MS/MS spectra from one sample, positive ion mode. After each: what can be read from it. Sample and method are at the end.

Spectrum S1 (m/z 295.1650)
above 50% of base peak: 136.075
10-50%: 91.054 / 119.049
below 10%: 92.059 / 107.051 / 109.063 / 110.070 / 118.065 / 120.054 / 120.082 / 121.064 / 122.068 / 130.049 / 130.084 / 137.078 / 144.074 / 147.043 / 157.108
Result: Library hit: H-Tyr-Leu-OH; C15H22N2O4; [M+H]+; CC(C)CC(NC(=O)C(N)Cc1ccc(O)cc1)C(=O)O. The isomer H-Tyr-Ile-OH (CCC(C)C(NC(=O)C(N)Cc1ccc(O)cc1)C(=O)O) fits about as well. Compound class: Organic acids and derivatives > Carboxylic acids and derivatives. Elutes at 2.3 min.
Peak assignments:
- 91.054: C7H7+
- 119.049: C8H7O+
- 121.064: C8H9O+
- 136.075: C8H10NO+
- 147.043: C9H7O2+

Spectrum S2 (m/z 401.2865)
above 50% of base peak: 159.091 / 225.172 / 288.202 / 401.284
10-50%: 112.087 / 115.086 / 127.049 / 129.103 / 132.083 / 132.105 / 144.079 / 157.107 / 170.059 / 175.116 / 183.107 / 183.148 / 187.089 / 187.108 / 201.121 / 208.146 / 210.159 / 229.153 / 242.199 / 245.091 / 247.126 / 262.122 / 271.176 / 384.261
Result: C18H37N6O4+; most likely C18H36N6O4 as [M+H]+. No structure assigned. Likely class: Polypeptides. Confidence 0.93. Elutes at 2.4 min.
Peak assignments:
- 112.087: C5H10N3+
- 115.086: C5H11N2O+
- 127.049: C5H7N2O2+
- 129.103: C6H13N2O+
- 159.091: C10H11N2+
- 170.059: C11H8NO+
- 183.107: C4H15N4O4+
- 187.108: C8H15N2O3+
- 208.146: C13H20O2+•
- 210.159: C11H20N3O+
- 229.153: C11H21N2O3+
- 271.176: C12H23N4O3+
- 288.202: C12H26N5O3+
- 384.261: C18H34N5O4+ (loss of NH3)
- 401.284: precursor

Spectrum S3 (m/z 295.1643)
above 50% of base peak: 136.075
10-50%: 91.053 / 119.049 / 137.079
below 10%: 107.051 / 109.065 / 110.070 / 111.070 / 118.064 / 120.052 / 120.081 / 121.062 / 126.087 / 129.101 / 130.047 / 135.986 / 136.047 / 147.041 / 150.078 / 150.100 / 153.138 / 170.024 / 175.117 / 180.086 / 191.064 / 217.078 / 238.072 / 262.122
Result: Formula C15H22N2O4, ion [M+H]+. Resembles H-Tyr-Leu-OH (CC(C)CC(NC(=O)C(N)Cc1ccc(O)cc1)C(=O)O) but not peak for peak; possibly an isomer. Alternative with the same formula: H-Tyr-Ile-OH (CCC(C)C(NC(=O)C(N)Cc1ccc(O)cc1)C(=O)O). Belongs to Carboxylic acids and derivatives. Elutes at 2.3 min.
Peak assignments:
- 91.053: C7H7+
- 119.049: C8H7O+
- 121.062: C3H9N2O3+
- 136.075: C8H10NO+
- 147.041: C4H7N2O4+

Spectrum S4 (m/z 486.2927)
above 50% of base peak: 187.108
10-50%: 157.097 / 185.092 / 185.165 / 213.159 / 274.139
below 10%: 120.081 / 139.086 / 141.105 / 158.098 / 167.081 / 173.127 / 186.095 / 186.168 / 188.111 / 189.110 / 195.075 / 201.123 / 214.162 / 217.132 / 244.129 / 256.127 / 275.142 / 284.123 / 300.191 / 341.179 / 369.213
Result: C22H40N5O7+; most likely C22H39N5O7 as [M+H]+. No structure assigned. Likely class: Polypeptides. Confidence 1.00. Elutes at 2.3 min.
Structure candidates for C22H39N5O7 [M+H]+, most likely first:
- CC(C)CC(NC(=O)C(N)C(C)C)C(=O)NC(CO)C(=O)N1CCCC1C(=O)NC(C)C(=O)O 30%
- CCC(C)C(NC(=O)C(N)C(C)C)C(=O)NC(CO)C(=O)N1CCCC1C(=O)NC(C)C(=O)O (in silico) 5%
- none of these 65%
Peak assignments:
- 157.097: C7H13N2O2+
- 185.092: C8H13N2O3+
- 185.165: C10H21N2O+
- 187.108: C8H15N2O3+
- 213.159: C11H21N2O2+
- 256.127: C11H18N3O4+
- 274.139: C11H20N3O5+

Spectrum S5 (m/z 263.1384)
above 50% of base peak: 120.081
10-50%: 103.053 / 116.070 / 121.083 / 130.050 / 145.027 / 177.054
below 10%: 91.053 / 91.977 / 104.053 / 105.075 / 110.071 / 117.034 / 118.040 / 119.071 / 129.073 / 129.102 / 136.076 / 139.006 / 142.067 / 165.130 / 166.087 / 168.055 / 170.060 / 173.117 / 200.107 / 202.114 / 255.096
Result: C14H19N2O3+; most likely C14H18N2O3 as [M+H]+. No structure assigned. Likely class: Carboxylic acids and derivatives. Confidence 0.99. Elutes at 2.3 min.
Peak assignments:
- 103.053: C8H7+
- 116.070: C5H10NO2+
- 120.081: C8H10N+
- 130.050: C5H8NO3+
- 136.076: C8H10NO+
- 145.027: C9H5O2+
- 166.087: C9H12NO2+ (loss of C5H7NO)
- 170.060: C11H8NO+ (loss of C3H11NO2)
- 177.054: C10H9O3+ (loss of C4H10N2)

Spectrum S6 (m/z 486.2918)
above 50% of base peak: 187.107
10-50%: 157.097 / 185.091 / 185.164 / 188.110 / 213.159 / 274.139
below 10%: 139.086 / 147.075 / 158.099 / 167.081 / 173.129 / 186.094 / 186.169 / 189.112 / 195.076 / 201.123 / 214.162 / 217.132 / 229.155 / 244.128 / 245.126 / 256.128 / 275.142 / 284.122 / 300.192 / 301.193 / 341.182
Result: C22H40N5O7+; most likely C22H39N5O7 as [M+H]+. No structure assigned. Likely class: Polypeptides. Confidence 0.99. Elutes at 2.3 min.
Structure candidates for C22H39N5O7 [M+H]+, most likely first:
- CC(C)CC(NC(=O)C(N)C(C)C)C(=O)NC(CO)C(=O)N1CCCC1C(=O)NC(C)C(=O)O 30%
- CCC(C)C(NC(=O)C(N)C(C)C)C(=O)NC(CO)C(=O)N1CCCC1C(=O)NC(C)C(=O)O (in silico) 5%
- none of these 65%
Peak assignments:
- 157.097: C7H13N2O2+
- 167.081: C8H11N2O2+
- 185.091: C8H13N2O3+
- 185.164: C10H21N2O+
- 187.107: C8H15N2O3+
- 213.159: C11H21N2O2+
- 256.128: C11H18N3O4+
- 274.139: C11H20N3O5+
- 300.192: C14H26N3O4+

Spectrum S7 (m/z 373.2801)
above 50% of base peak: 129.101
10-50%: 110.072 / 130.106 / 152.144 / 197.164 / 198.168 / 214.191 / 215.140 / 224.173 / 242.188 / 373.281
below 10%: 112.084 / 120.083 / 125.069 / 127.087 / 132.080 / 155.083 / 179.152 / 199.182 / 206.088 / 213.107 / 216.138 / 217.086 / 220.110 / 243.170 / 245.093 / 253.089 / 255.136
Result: Ion formula C18H37N4O4+; adduct and structure open. Confidence 0.95. Elutes at 2.1 min.
Structure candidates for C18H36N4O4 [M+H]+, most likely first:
- Lys-Leu-Leu, CC(C)CC(NC(=O)C(CC(C)C)NC(=O)C(N)CCCCN)C(=O)O 15%
- Lys-Leu-Ile, CCC(C)C(NC(=O)C(CC(C)C)NC(=O)C(N)CCCCN)C(=O)O 15%
- Lys-Ile-Ile, CCC(C)C(NC(=O)C(NC(=O)C(N)CCCCN)C(C)CC)C(=O)O 8%
- Leu-Lys-Leu, CC(C)CC(N)C(=O)NC(CCCCN)C(=O)NC(CC(C)C)C(=O)O 7%
- Lys-Ile-Leu, CCC(C)C(NC(=O)C(N)CCCCN)C(=O)NC(CC(C)C)C(=O)O 7%
- none of these 48%
Peak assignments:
- 110.072: C5H8N3+
- 127.087: C6H11N2O+
- 129.101: C6H13N2O+
- 132.080: C9H10N+
- 197.164: C11H21N2O+
- 214.191: C11H24N3O+
- 215.140: C10H19N2O3+
- 243.170: C12H23N2O3+
- 373.281: precursor

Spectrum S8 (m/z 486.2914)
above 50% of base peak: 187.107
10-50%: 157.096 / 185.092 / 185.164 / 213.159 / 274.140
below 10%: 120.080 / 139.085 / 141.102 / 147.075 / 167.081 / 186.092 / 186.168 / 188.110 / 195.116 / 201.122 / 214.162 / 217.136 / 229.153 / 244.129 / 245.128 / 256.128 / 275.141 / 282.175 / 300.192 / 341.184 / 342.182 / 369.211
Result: C22H40N5O7+; most likely C22H39N5O7 as [M+H]+. No structure assigned. Likely class: Polypeptides. Confidence 0.97. Elutes at 2.1 min.
Structure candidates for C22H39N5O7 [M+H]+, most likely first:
- CC(C)CC(NC(=O)C(N)C(C)C)C(=O)NC(CO)C(=O)N1CCCC1C(=O)NC(C)C(=O)O 30%
- CCC(C)C(NC(=O)C(N)C(C)C)C(=O)NC(CO)C(=O)N1CCCC1C(=O)NC(C)C(=O)O (in silico) 5%
- none of these 65%
Peak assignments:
- 120.080: C8H10N+
- 139.085: C7H11N2O+
- 157.096: C7H13N2O2+
- 167.081: C8H11N2O2+
- 185.092: C8H13N2O3+
- 185.164: C10H21N2O+
- 187.107: C8H15N2O3+
- 201.122: C9H17N2O3+
- 213.159: C11H21N2O2+
- 229.153: C11H21N2O3+
- 244.129: C10H18N3O4+
- 274.140: C11H20N3O5+
- 300.192: C14H26N3O4+
- 341.184: C20H25N2O3+

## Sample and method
Organisms in the study include: Homo sapiens, Rattus norvegicus
Instrument: maXis
Preparation in this study: Stool extracts, C18 reversed-phase UHPLC, Bruker maXis Impact QTOF, positive polarity LC-MS/MS.
Method: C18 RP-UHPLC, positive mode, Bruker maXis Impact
Material: stool
Title: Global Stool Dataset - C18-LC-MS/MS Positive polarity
Tags: Stool
